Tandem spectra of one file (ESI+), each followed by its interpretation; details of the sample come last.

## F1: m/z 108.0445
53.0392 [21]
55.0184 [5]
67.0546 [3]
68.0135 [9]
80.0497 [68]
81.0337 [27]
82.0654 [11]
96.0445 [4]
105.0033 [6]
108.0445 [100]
The ion is C6H6NO+. (p = 0.99). It comes off at 186 s.
Ranked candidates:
3-amino-4-hydroxycyclohexa-2,5-dien-1-one, NC1=CC(=O)C=CC1O as [M+H-H2O]+, p=0.18
Pyridine-3-carbaldehyde, O=Cc1cccnc1 as [M+H]+, p=0.05
something else, p=0.77
Fragment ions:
m/z 53.0392 C4H5+ (loss of C2HNO)
m/z 55.0184 C3H3O+ (loss of C3H3N)
m/z 68.0135 C3H2NO+ (loss of C3H4)
m/z 80.0497 C5H6N+ (loss of CO)
m/z 81.0337 C5H5O+ (loss of HCN)
m/z 108.0445 C6H6NO+ precursor

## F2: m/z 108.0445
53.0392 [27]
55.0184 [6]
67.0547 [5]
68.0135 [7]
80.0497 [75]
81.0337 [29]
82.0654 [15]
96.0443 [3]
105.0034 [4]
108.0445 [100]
The ion is C6H6NO+. (p = 0.99). It comes off at 197 s.
Ranked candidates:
3-amino-4-hydroxycyclohexa-2,5-dien-1-one, NC1=CC(=O)C=CC1O as [M+H-H2O]+, p=0.09
Pyridine-3-carbaldehyde, O=Cc1cccnc1 as [M+H]+, p=0.05
something else, p=0.86
Fragment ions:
m/z 53.0392 C4H5+ (loss of C2HNO)
m/z 55.0184 C3H3O+ (loss of C3H3N)
m/z 68.0135 C3H2NO+ (loss of C3H4)
m/z 80.0497 C5H6N+ (loss of CO)
m/z 81.0337 C5H5O+ (loss of HCN)
m/z 108.0445 C6H6NO+ precursor

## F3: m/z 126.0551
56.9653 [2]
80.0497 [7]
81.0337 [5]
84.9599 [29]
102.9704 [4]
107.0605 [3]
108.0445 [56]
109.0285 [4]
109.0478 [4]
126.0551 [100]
Likely formula C6H7NO2 ([M+H]+, ion C6H8NO2+). Class: Phenols. (p = 0.96). It comes off at 185 s.
Ranked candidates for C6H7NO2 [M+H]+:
4-aminobenzene-1,3-diol, Nc1ccc(O)cc1O, p=0.11
4-Aminocatechol, Nc1ccc(O)c(O)c1, p=0.11
3-aminobenzene-1,2-diol, Nc1cccc(O)c1O, p=0.07
2-aminobenzene-1,3-diol, Nc1c(O)cccc1O, p=0.05
aminohydroquinone, Nc1cc(O)ccc1O, p=0.04
something else, p=0.62
Fragment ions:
m/z 80.0497 C5H6N+ (loss of CH2O2)
m/z 81.0337 C5H5O+ (loss of CH3NO)
m/z 108.0445 C6H6NO+ (loss of H2O)
m/z 109.0285 C6H5O2+ (loss of NH3)
m/z 126.0551 C6H8NO2+ precursor

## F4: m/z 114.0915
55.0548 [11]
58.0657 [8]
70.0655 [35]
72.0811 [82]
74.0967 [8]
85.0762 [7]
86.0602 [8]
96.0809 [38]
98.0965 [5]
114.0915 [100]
The ion is C6H12NO+. (p = 1.00). It comes off at 202 s.
Fragment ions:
m/z 55.0548 C4H7+ (loss of C2H5NO)
m/z 58.0657 C3H8N+ (loss of C3H4O)
m/z 70.0655 C4H8N+ (loss of C2H4O)
m/z 72.0811 C4H10N+ (loss of C2H2O)
m/z 86.0602 C4H8NO+ (loss of C2H4)
m/z 96.0809 C6H10N+ (loss of H2O)
m/z 114.0915 C6H12NO+ precursor

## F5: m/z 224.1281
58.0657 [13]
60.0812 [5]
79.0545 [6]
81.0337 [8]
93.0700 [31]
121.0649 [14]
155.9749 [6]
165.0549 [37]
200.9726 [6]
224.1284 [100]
The ion is C12H18NO3+. (p = 1.00). It comes off at 206 s.
Fragment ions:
m/z 58.0657 C3H8N+
m/z 60.0812 C3H10N+
m/z 79.0545 C6H7+
m/z 81.0337 C5H5O+
m/z 93.0700 C7H9+
m/z 121.0649 C8H9O+
m/z 165.0549 C9H9O3+ (loss of C3H9N)
m/z 224.1284 C12H18NO3+ precursor

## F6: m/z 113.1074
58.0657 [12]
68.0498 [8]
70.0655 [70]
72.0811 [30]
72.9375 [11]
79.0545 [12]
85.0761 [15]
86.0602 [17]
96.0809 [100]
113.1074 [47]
The ion is C6H13N2+. (p = 1.00). It comes off at 197 s.
Fragment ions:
m/z 58.0657 C3H8N+ (loss of C3H5N)
m/z 68.0498 C4H6N+ (loss of C2H7N)
m/z 70.0655 C4H8N+ (loss of C2H5N)
m/z 72.0811 C4H10N+ (loss of C2H3N)
m/z 85.0761 C4H9N2+ (loss of C2H4)
m/z 96.0809 C6H10N+ (loss of NH3)
m/z 113.1074 C6H13N2+ precursor

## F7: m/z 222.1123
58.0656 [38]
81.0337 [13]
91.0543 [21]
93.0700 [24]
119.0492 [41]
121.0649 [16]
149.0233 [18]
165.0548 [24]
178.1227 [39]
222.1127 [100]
The ion is C12H16NO3+. (p = 0.99). It comes off at 195 s.
Fragment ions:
m/z 58.0656 C3H8N+
m/z 81.0337 C5H5O+
m/z 91.0543 C7H7+
m/z 93.0700 C7H9+
m/z 119.0492 C8H7O+
m/z 121.0649 C8H9O+
m/z 149.0233 C8H5O3+ (loss of C4H11N)
m/z 165.0548 C9H9O3+ (loss of C3H7N)
m/z 178.1227 C11H16NO+ (loss of CO2)
m/z 222.1127 C12H16NO3+ precursor

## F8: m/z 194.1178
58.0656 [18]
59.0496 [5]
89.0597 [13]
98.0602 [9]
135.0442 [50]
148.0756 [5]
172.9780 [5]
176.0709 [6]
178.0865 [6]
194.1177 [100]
The ion is C11H16NO2+. (p = 0.99). It comes off at 185 s.
Ranked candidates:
(3-carboxyphenyl)methyl-trimethylazanium, C[N+](C)(C)Cc1cccc(C(=O)O)c1 as [M]+, p=0.22
(4-carboxyphenyl)methyl-trimethylazanium, C[N+](C)(C)Cc1ccc(C(=O)O)cc1 as [M]+, p=0.15
1,3-Benzodioxolylbutanamine, CCC(N)Cc1ccc2c(c1)OCO2 as [M+H]+, p=0.08
C[N+](C)(C)Cc1ccc2c(c1)OCO2 as [M]+ (in silico), p=0.03
something else, p=0.52
Fragment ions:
m/z 58.0656 C3H8N+
m/z 59.0496 C3H7O+
m/z 98.0602 C5H8NO+ (loss of C6H8O)
m/z 135.0442 C8H7O2+ (loss of C3H9N)
m/z 148.0756 C9H10NO+ (loss of C2H6O)
m/z 178.0865 C10H12NO2+ (loss of CH4)
m/z 194.1177 C11H16NO2+ precursor

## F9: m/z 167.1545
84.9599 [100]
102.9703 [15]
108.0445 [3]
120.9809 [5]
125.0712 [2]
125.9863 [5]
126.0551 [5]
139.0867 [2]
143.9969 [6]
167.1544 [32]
Unknown. It comes off at 183 s.

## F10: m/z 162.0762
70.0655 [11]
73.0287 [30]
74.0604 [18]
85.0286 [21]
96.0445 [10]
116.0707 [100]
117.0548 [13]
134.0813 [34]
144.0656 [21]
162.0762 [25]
The ion is C6H12NO4+. (p = 1.00). It comes off at 196 s.
Fragment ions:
m/z 70.0655 C4H8N+ (loss of C2H4O4)
m/z 73.0287 C3H5O2+ (loss of C3H7NO2)
m/z 74.0604 C3H8NO+ (loss of C3H4O3)
m/z 85.0286 C4H5O2+ (loss of C2H7NO2)
m/z 96.0445 C5H6NO+ (loss of CH6O3)
m/z 116.0707 C5H10NO2+ (loss of CH2O2)
m/z 117.0548 C5H9O3+ (loss of CH3NO)
m/z 134.0813 C5H12NO3+ (loss of CO)
m/z 144.0656 C6H10NO3+ (loss of H2O)
m/z 162.0762 C6H12NO4+ precursor

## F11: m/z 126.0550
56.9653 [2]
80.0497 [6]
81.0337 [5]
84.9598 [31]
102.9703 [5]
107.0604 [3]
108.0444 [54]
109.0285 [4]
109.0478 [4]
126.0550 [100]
Likely formula C6H7NO2 ([M+H]+, ion C6H8NO2+). Class: Phenols. (p = 0.96). It comes off at 195 s.
Ranked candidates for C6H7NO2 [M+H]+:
4-aminobenzene-1,3-diol, Nc1ccc(O)cc1O, p=0.06
4-Aminocatechol, Nc1ccc(O)c(O)c1, p=0.06
3-aminobenzene-1,2-diol, Nc1cccc(O)c1O, p=0.06
2-aminobenzene-1,3-diol, Nc1c(O)cccc1O, p=0.05
aminohydroquinone, Nc1cc(O)ccc1O, p=0.04
something else, p=0.73
Fragment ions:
m/z 80.0497 C5H6N+ (loss of CH2O2)
m/z 81.0337 C5H5O+ (loss of CH3NO)
m/z 108.0444 C6H6NO+ (loss of H2O)
m/z 109.0285 C6H5O2+ (loss of NH3)
m/z 126.0550 C6H8NO2+ precursor

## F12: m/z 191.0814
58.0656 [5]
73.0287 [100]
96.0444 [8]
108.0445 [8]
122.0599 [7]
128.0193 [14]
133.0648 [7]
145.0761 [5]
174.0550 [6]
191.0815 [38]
Tentative composition C10H11N2O2+. (p = 0.85). It comes off at 198 s.
Fragment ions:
m/z 73.0287 C3H5O2+
m/z 96.0444 C5H6NO+ (loss of C5H5NO)
m/z 108.0445 C6H6NO+ (loss of C4H5NO)
m/z 122.0599 C7H8NO+ (loss of C3H3NO)
m/z 133.0648 C9H9O+ (loss of CH2N2O)
m/z 145.0761 C9H9N2+ (loss of CH2O2)
m/z 174.0550 C10H8NO2+ (loss of NH3)
m/z 191.0815 C10H11N2O2+ precursor

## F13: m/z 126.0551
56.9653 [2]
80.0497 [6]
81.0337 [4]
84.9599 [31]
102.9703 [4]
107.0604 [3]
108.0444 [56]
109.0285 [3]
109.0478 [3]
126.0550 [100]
Likely formula C6H7NO2 ([M+H]+, ion C6H8NO2+). Class: Phenols. (p = 0.96). It comes off at 206 s.
Ranked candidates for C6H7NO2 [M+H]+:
4-aminobenzene-1,3-diol, Nc1ccc(O)cc1O, p=0.11
4-Aminocatechol, Nc1ccc(O)c(O)c1, p=0.11
3-aminobenzene-1,2-diol, Nc1cccc(O)c1O, p=0.07
2-aminobenzene-1,3-diol, Nc1c(O)cccc1O, p=0.05
aminohydroquinone, Nc1cc(O)ccc1O, p=0.04
something else, p=0.62
Fragment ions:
m/z 80.0497 C5H6N+ (loss of CH2O2)
m/z 81.0337 C5H5O+ (loss of CH3NO)
m/z 108.0444 C6H6NO+ (loss of H2O)
m/z 109.0285 C6H5O2+ (loss of NH3)
m/z 126.0550 C6H8NO2+ precursor

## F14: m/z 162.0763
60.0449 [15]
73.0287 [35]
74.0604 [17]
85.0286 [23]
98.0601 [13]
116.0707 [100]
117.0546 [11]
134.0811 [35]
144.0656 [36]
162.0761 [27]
The ion is C6H12NO4+. (p = 1.00). It comes off at 186 s.
Fragment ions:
m/z 60.0449 C2H6NO+
m/z 73.0287 C3H5O2+ (loss of C3H7NO2)
m/z 74.0604 C3H8NO+ (loss of C3H4O3)
m/z 85.0286 C4H5O2+ (loss of C2H7NO2)
m/z 98.0601 C5H8NO+ (loss of CH2O2 + H2O)
m/z 116.0707 C5H10NO2+ (loss of CH2O2)
m/z 117.0546 C5H9O3+ (loss of CH3NO)
m/z 134.0811 C5H12NO3+ (loss of CO)
m/z 144.0656 C6H10NO3+ (loss of H2O)
m/z 162.0761 C6H12NO4+ precursor

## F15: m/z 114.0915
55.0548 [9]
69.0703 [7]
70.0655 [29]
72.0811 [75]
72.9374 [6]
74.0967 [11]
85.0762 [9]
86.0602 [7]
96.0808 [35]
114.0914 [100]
The ion is C6H12NO+. (p = 1.00). It comes off at 182 s.
Fragment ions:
m/z 55.0548 C4H7+ (loss of C2H5NO)
m/z 69.0703 C5H9+ (loss of CH3NO)
m/z 70.0655 C4H8N+ (loss of C2H4O)
m/z 72.0811 C4H10N+ (loss of C2H2O)
m/z 86.0602 C4H8NO+ (loss of C2H4)
m/z 96.0808 C6H10N+ (loss of H2O)
m/z 114.0914 C6H12NO+ precursor

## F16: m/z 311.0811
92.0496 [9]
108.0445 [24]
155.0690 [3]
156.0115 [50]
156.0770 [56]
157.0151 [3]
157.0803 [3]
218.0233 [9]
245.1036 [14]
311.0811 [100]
Neutral formula C12H14N4O4S ([M+H]+); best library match Sulfadimethoxine, SMILES COc1cc(NS(=O)(=O)c2ccc(N)cc2)nc(OC)n1. Ambiguous: Sulfadoxine (COc1ncnc(NS(=O)(=O)c2ccc(N)cc2)c1OC) fits too. Compound class: Benzenoids / Benzene and substituted derivatives. It comes off at 200 s.
Fragment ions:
m/z 92.0496 C6H6N+
m/z 108.0445 C6H6NO+
m/z 156.0115 C6H6NO2S+
m/z 156.0770 C6H10N3O2+
m/z 218.0233 C6H8N3O4S+ (loss of C6H7N)
m/z 245.1036 C12H13N4O2+ (loss of H2O2S)
m/z 311.0811 C12H15N4O4S+ precursor

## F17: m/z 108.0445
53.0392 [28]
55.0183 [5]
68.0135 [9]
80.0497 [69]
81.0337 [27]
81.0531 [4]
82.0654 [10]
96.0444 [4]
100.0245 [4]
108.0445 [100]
The ion is C6H6NO+. (p = 0.99). It comes off at 207 s.
Ranked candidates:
3-amino-4-hydroxycyclohexa-2,5-dien-1-one, NC1=CC(=O)C=CC1O as [M+H-H2O]+, p=0.09
Pyridine-3-carbaldehyde, O=Cc1cccnc1 as [M+H]+, p=0.05
something else, p=0.86
Fragment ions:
m/z 53.0392 C4H5+ (loss of C2HNO)
m/z 55.0183 C3H3O+ (loss of C3H3N)
m/z 68.0135 C3H2NO+ (loss of C3H4)
m/z 80.0497 C5H6N+ (loss of CO)
m/z 81.0337 C5H5O+ (loss of HCN)
m/z 108.0445 C6H6NO+ precursor

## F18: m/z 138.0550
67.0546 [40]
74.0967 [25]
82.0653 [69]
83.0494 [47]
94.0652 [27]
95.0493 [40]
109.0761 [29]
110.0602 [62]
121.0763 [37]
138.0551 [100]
The ion is C7H8NO2+. (p = 0.99). It comes off at 196 s.
Fragment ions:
m/z 67.0546 C5H7+ (loss of C2HNO2)
m/z 82.0653 C5H8N+ (loss of C2O2)
m/z 83.0494 C5H7O+ (loss of C2HNO)
m/z 94.0652 C6H8N+ (loss of CO2)
m/z 95.0493 C6H7O+ (loss of HNCO)
m/z 110.0602 C6H8NO+ (loss of CO)
m/z 138.0551 C7H8NO2+ precursor

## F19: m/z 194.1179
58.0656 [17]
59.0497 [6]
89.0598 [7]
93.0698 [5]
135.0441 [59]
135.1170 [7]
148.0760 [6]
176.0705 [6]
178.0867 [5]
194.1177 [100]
The ion is C11H16NO2+. (p = 0.99). It comes off at 196 s.
Ranked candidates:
(3-carboxyphenyl)methyl-trimethylazanium, C[N+](C)(C)Cc1cccc(C(=O)O)c1 as [M]+, p=0.22
(4-carboxyphenyl)methyl-trimethylazanium, C[N+](C)(C)Cc1ccc(C(=O)O)cc1 as [M]+, p=0.17
1,3-Benzodioxolylbutanamine, CCC(N)Cc1ccc2c(c1)OCO2 as [M+H]+, p=0.11
C[N+](C)(C)CC(=O)c1ccc(O)cc1 as [M]+ (in silico), p=0.03
something else, p=0.47
Fragment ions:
m/z 58.0656 C3H8N+
m/z 59.0497 C3H7O+
m/z 93.0698 C7H9+
m/z 135.0441 C8H7O2+ (loss of C3H9N)
m/z 135.1170 C10H15+ (loss of CHNO2)
m/z 148.0760 C9H10NO+ (loss of C2H6O)
m/z 178.0867 C10H12NO2+ (loss of CH4)
m/z 194.1177 C11H16NO2+ precursor

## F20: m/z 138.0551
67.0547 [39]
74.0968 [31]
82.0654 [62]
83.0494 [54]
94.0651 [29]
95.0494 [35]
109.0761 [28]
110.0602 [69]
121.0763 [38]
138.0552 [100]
The ion is C7H8NO2+. (p = 0.99). It comes off at 184 s.
Fragment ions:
m/z 67.0547 C5H7+ (loss of C2HNO2)
m/z 82.0654 C5H8N+ (loss of C2O2)
m/z 83.0494 C5H7O+ (loss of C2HNO)
m/z 94.0651 C6H8N+ (loss of CO2)
m/z 95.0494 C6H7O+ (loss of HNCO)
m/z 110.0602 C6H8NO+ (loss of CO)
m/z 138.0552 C7H8NO2+ precursor

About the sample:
Species: Homo sapiens
Acquired on: Q Exactive
Material: human milk
MassIVE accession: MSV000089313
